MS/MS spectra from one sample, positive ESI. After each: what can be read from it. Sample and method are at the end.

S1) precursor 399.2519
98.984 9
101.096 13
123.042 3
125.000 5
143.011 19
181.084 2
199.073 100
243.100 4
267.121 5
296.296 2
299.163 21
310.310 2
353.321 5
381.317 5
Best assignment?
Tentative: Tri(butoxyethyl)phosphate (C18H39O7P, [M+H]+), CCCCOCCOP(=O)(OCCOCCCC)OCCOCCCC, or a close isomer. Compound class: Organic phosphoric acids and derivatives. tR 10.6 min.
Annotated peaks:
  98.984 H4O4P+
  101.096 C6H13O+
  125.000 C2H6O4P+
  143.011 C2H8O5P+
  199.073 C6H16O5P+
  243.100 C8H20O6P+
  299.163 C12H28O6P+

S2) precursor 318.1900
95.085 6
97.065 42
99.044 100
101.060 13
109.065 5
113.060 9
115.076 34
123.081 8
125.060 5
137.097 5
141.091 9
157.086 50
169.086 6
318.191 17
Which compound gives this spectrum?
C15H28NO6+; most likely C15H24O6 as [M+NH4]+. No structure assigned. tR 10.0 min.
Annotated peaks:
  95.085 C7H11+
  97.065 C6H9O+
  99.044 C5H7O2+
  101.060 C5H9O2+
  109.065 C7H9O+
  113.060 C6H9O2+
  115.076 C6H11O2+
  123.081 C8H11O+
  125.060 C7H9O2+
  137.097 C9H13O+
  141.091 C8H13O2+
  157.086 C8H13O3+
  169.086 C9H13O3+
  318.191 C15H28NO6+ (precursor)

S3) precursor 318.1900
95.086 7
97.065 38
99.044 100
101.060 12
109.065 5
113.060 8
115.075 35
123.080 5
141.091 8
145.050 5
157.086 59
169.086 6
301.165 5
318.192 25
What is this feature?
C15H28NO6+; most likely C15H24O6 as [M+NH4]+. No structure assigned. tR 10.5 min.
Annotated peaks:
  95.086 C7H11+
  97.065 C6H9O+
  99.044 C5H7O2+
  101.060 C5H9O2+
  109.065 C7H9O+
  113.060 C6H9O2+
  115.075 C6H11O2+
  123.080 C8H11O+
  141.091 C8H13O2+
  145.050 C6H9O4+
  157.086 C8H13O3+
  169.086 C9H13O3+
  301.165 C15H25O6+
  318.192 C15H28NO6+ (precursor)

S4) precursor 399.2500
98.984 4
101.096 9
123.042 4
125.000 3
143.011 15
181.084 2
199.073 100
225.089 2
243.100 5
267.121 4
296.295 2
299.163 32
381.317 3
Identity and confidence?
Formula C18H39O7P, ion [M+H]+. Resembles Tri(butoxyethyl)phosphate (CCCCOCCOP(=O)(OCCOCCCC)OCCOCCCC) but not peak for peak; possibly an isomer. Class: Organic acids and derivatives / Organic phosphoric acids and derivatives. tR 9.5 min.
Annotated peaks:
  98.984 H4O4P+
  101.096 C6H13O+
  125.000 C2H6O4P+
  143.011 C2H8O5P+
  199.073 C6H16O5P+
  225.089 C8H18O5P+
  243.100 C8H20O6P+
  299.163 C12H28O6P+

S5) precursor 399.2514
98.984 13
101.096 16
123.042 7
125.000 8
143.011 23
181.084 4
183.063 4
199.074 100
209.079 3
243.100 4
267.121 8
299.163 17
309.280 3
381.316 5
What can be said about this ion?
Level 3: C18H39O7P | [M+H]+ | Tri(butoxyethyl)phosphate or isomer | CCCCOCCOP(=O)(OCCOCCCC)OCCOCCCC. (Organic acids and derivatives / Organic phosphoric acids and derivatives). tR 9.7 min.
Annotated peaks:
  125.000 C2H6O4P+
  143.011 C2H8O5P+
  199.074 C6H16O5P+
  243.100 C8H20O6P+
  299.163 C12H28O6P+

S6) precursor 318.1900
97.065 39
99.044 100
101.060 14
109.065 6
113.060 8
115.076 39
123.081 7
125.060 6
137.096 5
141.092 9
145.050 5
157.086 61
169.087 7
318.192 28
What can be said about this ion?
C15H28NO6+; most likely C15H24O6 as [M+NH4]+. No structure assigned. tR 10.3 min.
Annotated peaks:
  97.065 C6H9O+
  99.044 C5H7O2+
  101.060 C5H9O2+
  109.065 C7H9O+
  113.060 C6H9O2+
  115.076 C6H11O2+
  123.081 C8H11O+
  125.060 C7H9O2+
  137.096 C9H13O+
  141.092 C8H13O2+
  145.050 C6H9O4+
  157.086 C8H13O3+
  169.087 C9H13O3+
  318.192 C15H28NO6+ (precursor)

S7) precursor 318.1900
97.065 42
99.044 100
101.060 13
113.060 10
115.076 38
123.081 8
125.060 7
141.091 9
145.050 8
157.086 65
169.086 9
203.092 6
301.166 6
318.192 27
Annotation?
C15H28NO6+; most likely C15H24O6 as [M+NH4]+. No structure assigned. tR 10.8 min.
Annotated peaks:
  97.065 C6H9O+
  99.044 C5H7O2+
  101.060 C5H9O2+
  113.060 C6H9O2+
  115.076 C6H11O2+
  123.081 C8H11O+
  125.060 C7H9O2+
  141.091 C8H13O2+
  145.050 C6H9O4+
  157.086 C8H13O3+
  169.086 C9H13O3+
  203.092 C9H15O5+
  301.166 C15H25O6+
  318.192 C15H28NO6+ (precursor)

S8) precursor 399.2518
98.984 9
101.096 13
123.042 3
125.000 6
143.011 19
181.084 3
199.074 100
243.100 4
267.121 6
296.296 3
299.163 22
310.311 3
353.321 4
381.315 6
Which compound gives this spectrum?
C18H39O7P, [M+H]+: Tri(butoxyethyl)phosphate or an isomer (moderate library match). CCCCOCCOP(=O)(OCCOCCCC)OCCOCCCC. Compound class: Organic acids and derivatives / Organic phosphoric acids and derivatives. tR 10.3 min.
Annotated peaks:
  98.984 H4O4P+
  101.096 C6H13O+
  125.000 C2H6O4P+
  143.011 C2H8O5P+
  199.074 C6H16O5P+
  243.100 C8H20O6P+
  299.163 C12H28O6P+

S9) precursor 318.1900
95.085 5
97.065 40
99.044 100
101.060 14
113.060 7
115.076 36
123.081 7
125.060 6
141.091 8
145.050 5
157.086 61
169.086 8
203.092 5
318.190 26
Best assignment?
C15H28NO6+; most likely C15H24O6 as [M+NH4]+. No structure assigned. tR 11.7 min.
Annotated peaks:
  95.085 C7H11+
  97.065 C6H9O+
  99.044 C5H7O2+
  101.060 C5H9O2+
  113.060 C6H9O2+
  115.076 C6H11O2+
  123.081 C8H11O+
  125.060 C7H9O2+
  141.091 C8H13O2+
  145.050 C6H9O4+
  157.086 C8H13O3+
  169.086 C9H13O3+
  203.092 C9H15O5+
  318.190 C15H28NO6+ (precursor)

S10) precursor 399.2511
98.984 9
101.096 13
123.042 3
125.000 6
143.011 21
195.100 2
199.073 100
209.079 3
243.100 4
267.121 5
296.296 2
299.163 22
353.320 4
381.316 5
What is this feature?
Level 3: C18H39O7P | [M+H]+ | Tri(butoxyethyl)phosphate or isomer | CCCCOCCOP(=O)(OCCOCCCC)OCCOCCCC. Belongs to Organic acids and derivatives / Organic phosphoric acids and derivatives. tR 11.1 min.
Annotated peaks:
  98.984 H4O4P+
  101.096 C6H13O+
  125.000 C2H6O4P+
  143.011 C2H8O5P+
  199.073 C6H16O5P+
  243.100 C8H20O6P+
  299.163 C12H28O6P+

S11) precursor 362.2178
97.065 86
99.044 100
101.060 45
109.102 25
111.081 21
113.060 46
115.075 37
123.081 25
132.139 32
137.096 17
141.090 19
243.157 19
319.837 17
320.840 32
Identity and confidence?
Ion formula C17H32NO7+; adduct and structure open. tR 11.1 min.
Annotated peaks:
  97.065 C6H9O+
  99.044 C5H7O2+
  101.060 C5H9O2+
  109.102 C8H13+
  111.081 C7H11O+
  113.060 C6H9O2+
  115.075 C6H11O2+
  123.081 C8H11O+
  137.096 C9H13O+

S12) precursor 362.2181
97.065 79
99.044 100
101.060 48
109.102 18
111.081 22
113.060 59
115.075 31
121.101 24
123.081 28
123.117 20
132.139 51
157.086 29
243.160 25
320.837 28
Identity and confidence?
Ion formula C17H32NO7+; adduct and structure open. tR 11.2 min.
Annotated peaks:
  97.065 C6H9O+
  99.044 C5H7O2+
  101.060 C5H9O2+
  109.102 C8H13+
  111.081 C7H11O+
  113.060 C6H9O2+
  115.075 C6H11O2+
  121.101 C9H13+
  123.081 C8H11O+
  123.117 C9H15+
  157.086 C8H13O3+
  243.160 C13H23O4+

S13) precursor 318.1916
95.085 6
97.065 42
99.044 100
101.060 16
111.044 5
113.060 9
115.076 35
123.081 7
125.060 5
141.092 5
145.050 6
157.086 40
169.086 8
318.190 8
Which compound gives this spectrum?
Ion formula C15H28NO6+; adduct and structure open. tR 11.5 min.
Annotated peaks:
  95.085 C7H11+
  97.065 C6H9O+
  99.044 C5H7O2+
  101.060 C5H9O2+
  111.044 C6H7O2+
  113.060 C6H9O2+
  115.076 C6H11O2+
  123.081 C8H11O+
  125.060 C7H9O2+
  141.092 C8H13O2+
  145.050 C6H9O4+
  157.086 C8H13O3+
  169.086 C9H13O3+
  318.190 C15H28NO6+ (precursor)

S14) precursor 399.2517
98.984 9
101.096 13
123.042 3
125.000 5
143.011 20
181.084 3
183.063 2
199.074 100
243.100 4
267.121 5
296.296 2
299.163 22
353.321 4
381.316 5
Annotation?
[M+H]+ of C18H39O7P. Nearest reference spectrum Tri(butoxyethyl)phosphate, CCCCOCCOP(=O)(OCCOCCCC)OCCOCCCC; the fit is partial, so an isomer is as likely. Compound class: Organic acids and derivatives > Organic phosphoric acids and derivatives. tR 10.8 min.
Annotated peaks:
  98.984 H4O4P+
  101.096 C6H13O+
  125.000 C2H6O4P+
  143.011 C2H8O5P+
  199.074 C6H16O5P+
  243.100 C8H20O6P+
  299.163 C12H28O6P+

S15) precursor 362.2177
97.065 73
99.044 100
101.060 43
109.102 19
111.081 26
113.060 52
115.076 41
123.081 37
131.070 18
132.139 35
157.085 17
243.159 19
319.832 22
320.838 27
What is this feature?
Ion formula C17H32NO7+; adduct and structure open. tR 10.5 min.
Annotated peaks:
  97.065 C6H9O+
  99.044 C5H7O2+
  101.060 C5H9O2+
  109.102 C8H13+
  111.081 C7H11O+
  113.060 C6H9O2+
  115.076 C6H11O2+
  123.081 C8H11O+
  131.070 C6H11O3+
  157.085 C8H13O3+
  243.159 C13H23O4+

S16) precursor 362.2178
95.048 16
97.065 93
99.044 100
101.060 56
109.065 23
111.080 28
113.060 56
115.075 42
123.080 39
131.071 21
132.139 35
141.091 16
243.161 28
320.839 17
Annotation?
Ion formula C17H32NO7+; adduct and structure open. tR 11.6 min.
Annotated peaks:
  97.065 C6H9O+
  99.044 C5H7O2+
  101.060 C5H9O2+
  109.065 C7H9O+
  111.080 C7H11O+
  113.060 C6H9O2+
  115.075 C6H11O2+
  123.080 C8H11O+
  131.071 C6H11O3+
  141.091 C8H13O2+

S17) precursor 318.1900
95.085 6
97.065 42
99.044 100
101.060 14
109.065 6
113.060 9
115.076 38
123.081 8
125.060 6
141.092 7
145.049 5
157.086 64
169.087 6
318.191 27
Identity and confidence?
C15H28NO6+; most likely C15H24O6 as [M+NH4]+. No structure assigned. tR 9.8 min.
Annotated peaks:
  95.085 C7H11+
  97.065 C6H9O+
  99.044 C5H7O2+
  101.060 C5H9O2+
  109.065 C7H9O+
  113.060 C6H9O2+
  115.076 C6H11O2+
  123.081 C8H11O+
  125.060 C7H9O2+
  141.092 C8H13O2+
  145.049 C6H9O4+
  157.086 C8H13O3+
  169.087 C9H13O3+
  318.191 C15H28NO6+ (precursor)

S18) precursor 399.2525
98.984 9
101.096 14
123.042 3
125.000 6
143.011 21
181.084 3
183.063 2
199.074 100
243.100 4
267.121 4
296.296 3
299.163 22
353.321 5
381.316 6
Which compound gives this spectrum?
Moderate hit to Tri(butoxyethyl)phosphate, CCCCOCCOP(=O)(OCCOCCCC)OCCOCCCC; C18H39O7P as [M+H]+. The formula is firmer than the structure. Compound class: Organic phosphoric acids and derivatives. tR 10.9 min.
Annotated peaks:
  98.984 H4O4P+
  101.096 C6H13O+
  125.000 C2H6O4P+
  143.011 C2H8O5P+
  199.074 C6H16O5P+
  243.100 C8H20O6P+
  299.163 C12H28O6P+

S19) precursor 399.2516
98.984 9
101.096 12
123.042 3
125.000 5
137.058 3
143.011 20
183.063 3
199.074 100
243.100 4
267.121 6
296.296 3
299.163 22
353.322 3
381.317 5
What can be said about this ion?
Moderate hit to Tri(butoxyethyl)phosphate, CCCCOCCOP(=O)(OCCOCCCC)OCCOCCCC; C18H39O7P as [M+H]+. The formula is firmer than the structure. (Organic acids and derivatives > Organic phosphoric acids and derivatives). tR 10.2 min.
Annotated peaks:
  98.984 H4O4P+
  101.096 C6H13O+
  125.000 C2H6O4P+
  143.011 C2H8O5P+
  199.074 C6H16O5P+
  243.100 C8H20O6P+
  299.163 C12H28O6P+

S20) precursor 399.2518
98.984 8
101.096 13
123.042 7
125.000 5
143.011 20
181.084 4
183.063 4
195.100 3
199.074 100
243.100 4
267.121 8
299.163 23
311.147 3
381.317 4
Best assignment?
C18H39O7P, [M+H]+: Tri(butoxyethyl)phosphate or an isomer (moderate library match). CCCCOCCOP(=O)(OCCOCCCC)OCCOCCCC. Class: Organic acids and derivatives > Organic phosphoric acids and derivatives. tR 9.8 min.
Annotated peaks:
  98.984 H4O4P+
  101.096 C6H13O+
  125.000 C2H6O4P+
  143.011 C2H8O5P+
  199.074 C6H16O5P+
  243.100 C8H20O6P+
  299.163 C12H28O6P+

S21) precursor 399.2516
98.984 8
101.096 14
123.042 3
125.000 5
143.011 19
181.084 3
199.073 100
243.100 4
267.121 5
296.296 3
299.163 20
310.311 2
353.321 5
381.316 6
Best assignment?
Level 3: C18H39O7P | [M+H]+ | Tri(butoxyethyl)phosphate or isomer | C(C)CCOCCOP(=O)(OCCOCCCC)OCCOCCCC. Class: Organic acids and derivatives / Organic phosphoric acids and derivatives. tR 10.5 min.
Annotated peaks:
  98.984 H4O4P+
  101.096 C6H13O+
  125.000 C2H6O4P+
  143.011 C2H8O5P+
  199.073 C6H16O5P+
  243.100 C8H20O6P+
  299.163 C12H28O6P+

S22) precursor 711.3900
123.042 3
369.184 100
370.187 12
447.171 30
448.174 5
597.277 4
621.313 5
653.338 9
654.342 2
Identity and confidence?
Best formula C38H47FN10O3 as [M+H]+; not identified further. tR 9.9 min.
Annotated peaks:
  621.313 C35H38FN8O2+
  653.338 C36H42FN8O3+

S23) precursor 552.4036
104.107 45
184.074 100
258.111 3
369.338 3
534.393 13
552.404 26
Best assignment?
lysophosphatidylcholine; LPC 20:0; C28H58NO7P; [M+H]+. tR 11.1 min.
Annotated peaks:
  104.107 C5H14NO+
  184.074 C5H15NO4P+
  534.393 C28H57NO6P+
  552.404 C28H59NO7P+ (precursor)

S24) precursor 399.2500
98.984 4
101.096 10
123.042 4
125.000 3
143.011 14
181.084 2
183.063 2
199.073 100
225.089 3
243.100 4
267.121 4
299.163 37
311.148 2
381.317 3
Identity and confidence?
Putatively Tri(butoxyethyl)phosphate (C18H39O7P, [M+H]+): CCCCOCCOP(=O)(OCCOCCCC)OCCOCCCC. Belongs to Organic acids and derivatives / Organic phosphoric acids and derivatives. tR 11.6 min.
Annotated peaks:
  98.984 H4O4P+
  101.096 C6H13O+
  125.000 C2H6O4P+
  143.011 C2H8O5P+
  199.073 C6H16O5P+
  225.089 C8H18O5P+
  243.100 C8H20O6P+
  299.163 C12H28O6P+

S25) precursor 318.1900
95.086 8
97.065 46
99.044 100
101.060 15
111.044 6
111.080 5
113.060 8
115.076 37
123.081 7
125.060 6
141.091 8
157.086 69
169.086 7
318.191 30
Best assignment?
C15H28NO6+; most likely C15H24O6 as [M+NH4]+. No structure assigned. tR 10.6 min.
Annotated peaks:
  95.086 C7H11+
  97.065 C6H9O+
  99.044 C5H7O2+
  101.060 C5H9O2+
  111.044 C6H7O2+
  111.080 C7H11O+
  113.060 C6H9O2+
  115.076 C6H11O2+
  123.081 C8H11O+
  125.060 C7H9O2+
  141.091 C8H13O2+
  157.086 C8H13O3+
  169.086 C9H13O3+
  318.191 C15H28NO6+ (precursor)

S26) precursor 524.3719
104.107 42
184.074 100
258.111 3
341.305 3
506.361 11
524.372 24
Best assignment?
Lipid: LPC 18:0 (C26H54NO7P, [M+H]+). Branching and the place of the chain on the backbone are not determined. tR 9.4 min.
Annotated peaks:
  104.107 C5H14NO+
  184.074 C5H15NO4P+
  506.361 C26H53NO6P+
  524.372 C26H55NO7P+ (precursor)

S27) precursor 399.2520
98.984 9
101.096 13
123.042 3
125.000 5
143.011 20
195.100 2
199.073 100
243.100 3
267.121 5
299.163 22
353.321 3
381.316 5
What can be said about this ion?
Level 3: C18H39O7P | [M+H]+ | Tri(butoxyethyl)phosphate or isomer | CCCCOCCOP(=O)(OCCOCCCC)OCCOCCCC. Belongs to Organic phosphoric acids and derivatives. tR 11.2 min.
Annotated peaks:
  98.984 H4O4P+
  101.096 C6H13O+
  125.000 C2H6O4P+
  143.011 C2H8O5P+
  199.073 C6H16O5P+
  243.100 C8H20O6P+
  299.163 C12H28O6P+

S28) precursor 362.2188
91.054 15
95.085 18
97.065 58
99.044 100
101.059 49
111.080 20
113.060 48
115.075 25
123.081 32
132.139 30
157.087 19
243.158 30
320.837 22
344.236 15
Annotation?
Ion formula C17H32NO7+; adduct and structure open. tR 10.0 min.
Annotated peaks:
  91.054 C7H7+
  95.085 C7H11+
  97.065 C6H9O+
  99.044 C5H7O2+
  101.059 C5H9O2+
  111.080 C7H11O+
  113.060 C6H9O2+
  115.075 C6H11O2+
  123.081 C8H11O+
  157.087 C8H13O3+

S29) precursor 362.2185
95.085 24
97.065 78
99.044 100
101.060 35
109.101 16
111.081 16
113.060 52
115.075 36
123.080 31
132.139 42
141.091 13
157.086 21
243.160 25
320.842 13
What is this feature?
Ion formula C17H32NO7+; adduct and structure open. tR 10.3 min.
Annotated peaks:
  95.085 C7H11+
  97.065 C6H9O+
  99.044 C5H7O2+
  101.060 C5H9O2+
  109.101 C8H13+
  111.081 C7H11O+
  113.060 C6H9O2+
  115.075 C6H11O2+
  123.080 C8H11O+
  141.091 C8H13O2+
  157.086 C8H13O3+
  243.160 C13H23O4+

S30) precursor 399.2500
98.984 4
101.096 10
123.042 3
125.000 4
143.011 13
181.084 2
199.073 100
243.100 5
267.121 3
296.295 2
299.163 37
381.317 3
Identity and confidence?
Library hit: Tri(butoxyethyl)phosphate; C18H39O7P; [M+H]+; CCCCOCCOP(=O)(OCCOCCCC)OCCOCCCC. Belongs to Organic acids and derivatives / Organic phosphoric acids and derivatives. tR 10.0 min.
Annotated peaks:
  98.984 H4O4P+
  101.096 C6H13O+
  125.000 C2H6O4P+
  143.011 C2H8O5P+
  199.073 C6H16O5P+
  243.100 C8H20O6P+
  299.163 C12H28O6P+

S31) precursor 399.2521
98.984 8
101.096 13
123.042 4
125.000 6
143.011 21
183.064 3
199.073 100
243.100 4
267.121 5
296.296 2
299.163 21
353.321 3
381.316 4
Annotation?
Tentative: Tri(butoxyethyl)phosphate (C18H39O7P, [M+H]+), CCCCOCCOP(=O)(OCCOCCCC)OCCOCCCC, or a close isomer. Class: Organic phosphoric acids and derivatives. tR 11.4 min.
Annotated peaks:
  125.000 C2H6O4P+
  143.011 C2H8O5P+
  199.073 C6H16O5P+
  243.100 C8H20O6P+
  299.163 C12H28O6P+

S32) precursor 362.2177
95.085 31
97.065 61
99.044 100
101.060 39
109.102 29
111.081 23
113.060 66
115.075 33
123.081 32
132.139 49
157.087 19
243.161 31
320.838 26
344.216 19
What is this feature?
Ion formula C17H32NO7+; adduct and structure open. tR 10.8 min.
Annotated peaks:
  95.085 C7H11+
  97.065 C6H9O+
  99.044 C5H7O2+
  101.060 C5H9O2+
  109.102 C8H13+
  111.081 C7H11O+
  113.060 C6H9O2+
  115.075 C6H11O2+
  123.081 C8H11O+
  157.087 C8H13O3+
  243.161 C16H21NO+•

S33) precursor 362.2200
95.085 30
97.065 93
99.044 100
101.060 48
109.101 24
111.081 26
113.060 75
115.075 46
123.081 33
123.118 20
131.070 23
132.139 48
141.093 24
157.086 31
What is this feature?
Ion formula C17H32NO7+; adduct and structure open. tR 9.8 min.
Annotated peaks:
  95.085 C7H11+
  97.065 C6H9O+
  99.044 C5H7O2+
  101.060 C5H9O2+
  109.101 C8H13+
  111.081 C7H11O+
  113.060 C6H9O2+
  115.075 C6H11O2+
  123.081 C8H11O+
  123.118 C9H15+
  131.070 C6H11O3+
  157.086 C8H13O3+

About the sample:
Acquired on: LTQ Velos ETD
Run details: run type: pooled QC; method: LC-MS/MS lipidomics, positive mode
Dataset: Undiagnosed Disease Network Study Results, Plasma lipidomics and metabolomics
Keywords: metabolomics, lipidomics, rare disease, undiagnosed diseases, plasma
